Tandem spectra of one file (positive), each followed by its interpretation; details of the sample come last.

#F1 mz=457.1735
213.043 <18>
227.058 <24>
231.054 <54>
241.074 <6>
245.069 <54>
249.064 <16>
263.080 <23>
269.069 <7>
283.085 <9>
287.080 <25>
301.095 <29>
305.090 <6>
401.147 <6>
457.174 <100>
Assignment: Ion C20H22FN8O4+; neutral C20H21FN8O4, RDBE 14; structure open. Retention 247 s.
Fragment ions: m/z 213.043 C9H8FNO4+•; m/z 227.058 C10H10FNO4+•; m/z 231.054 C8H4FN8+; m/z 245.069 C9H6FN8+; m/z 249.064 C8H6FN8O+; m/z 263.080 C9H8FN8O+ (loss of C11H14O3); m/z 269.069 C11H6FN8+ (loss of C9H16O4); m/z 283.085 C12H8FN8+ (loss of C8H14O4); m/z 287.080 C11H8FN8O+ (loss of C9H14O3); m/z 301.095 C12H10FN8O+ (loss of C8H12O3); m/z 305.090 C11H10FN8O2+ (loss of C9H12O2); m/z 457.174 precursor

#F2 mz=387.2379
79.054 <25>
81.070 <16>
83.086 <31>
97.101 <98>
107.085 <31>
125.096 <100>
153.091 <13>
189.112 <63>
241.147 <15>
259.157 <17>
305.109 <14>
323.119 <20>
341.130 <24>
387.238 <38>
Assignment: Ion formula C20H35O7+; adduct and structure open. Retention 248 s.
Fragment ions: m/z 79.054 C6H7+; m/z 81.070 C6H9+; m/z 83.086 C6H11+; m/z 97.101 C7H13+; m/z 107.085 C8H11+; m/z 125.096 C8H13O+; m/z 153.091 C9H13O2+; m/z 189.112 C9H17O4+ (loss of C11H18O3); m/z 387.238 precursor

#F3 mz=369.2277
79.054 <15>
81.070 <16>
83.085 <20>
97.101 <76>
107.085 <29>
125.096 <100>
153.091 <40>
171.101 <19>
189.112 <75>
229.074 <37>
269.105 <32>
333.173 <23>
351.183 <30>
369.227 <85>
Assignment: Ion formula C20H33O6+; adduct and structure open. Retention 250 s.
Fragment ions: m/z 79.054 C6H7+; m/z 81.070 C6H9+; m/z 83.085 C6H11+; m/z 97.101 C7H13+; m/z 107.085 C8H11+; m/z 125.096 C8H13O+; m/z 153.091 C9H13O2+; m/z 171.101 C9H15O3+ (loss of C11H18O3); m/z 189.112 C9H17O4+ (loss of C11H16O2); m/z 369.227 precursor

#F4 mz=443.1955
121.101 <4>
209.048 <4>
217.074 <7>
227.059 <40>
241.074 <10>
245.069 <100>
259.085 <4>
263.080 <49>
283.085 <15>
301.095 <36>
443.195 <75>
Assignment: Unassigned. Retention 250 s.

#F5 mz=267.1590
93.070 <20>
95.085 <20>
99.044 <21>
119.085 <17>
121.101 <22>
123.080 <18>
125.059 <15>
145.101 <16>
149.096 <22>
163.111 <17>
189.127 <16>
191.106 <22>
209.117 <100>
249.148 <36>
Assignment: Ion formula C15H23O4+; adduct and structure open. Retention 253 s.
Fragment ions: m/z 93.070 C7H9+ (loss of C8H14O4); m/z 95.085 C7H11+ (loss of C8H12O4); m/z 99.044 C5H7O2+ (loss of C10H16O2); m/z 119.085 C9H11+ (loss of C6H12O4); m/z 121.101 C9H13+ (loss of C6H10O4); m/z 123.080 C8H11O+ (loss of C7H12O3); m/z 125.059 C7H9O2+ (loss of C8H14O2); m/z 145.101 C11H13+ (loss of C4H10O4); m/z 149.096 C10H13O+ (loss of C5H10O3); m/z 163.111 C11H15O+ (loss of C4H8O3); m/z 189.127 C13H17O+ (loss of C2H6O3); m/z 191.106 C12H15O2+ (loss of C3H8O2); m/z 209.117 C12H17O3+ (loss of C3H6O); m/z 249.148 C15H21O3+ (loss of H2O)

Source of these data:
Study organism: Homo sapiens
MS platform: Q Exactive
Study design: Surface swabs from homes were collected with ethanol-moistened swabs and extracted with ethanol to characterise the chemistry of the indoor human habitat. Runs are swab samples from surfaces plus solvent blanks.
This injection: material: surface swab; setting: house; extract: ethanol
Title: Homechem LCMS data
Tags: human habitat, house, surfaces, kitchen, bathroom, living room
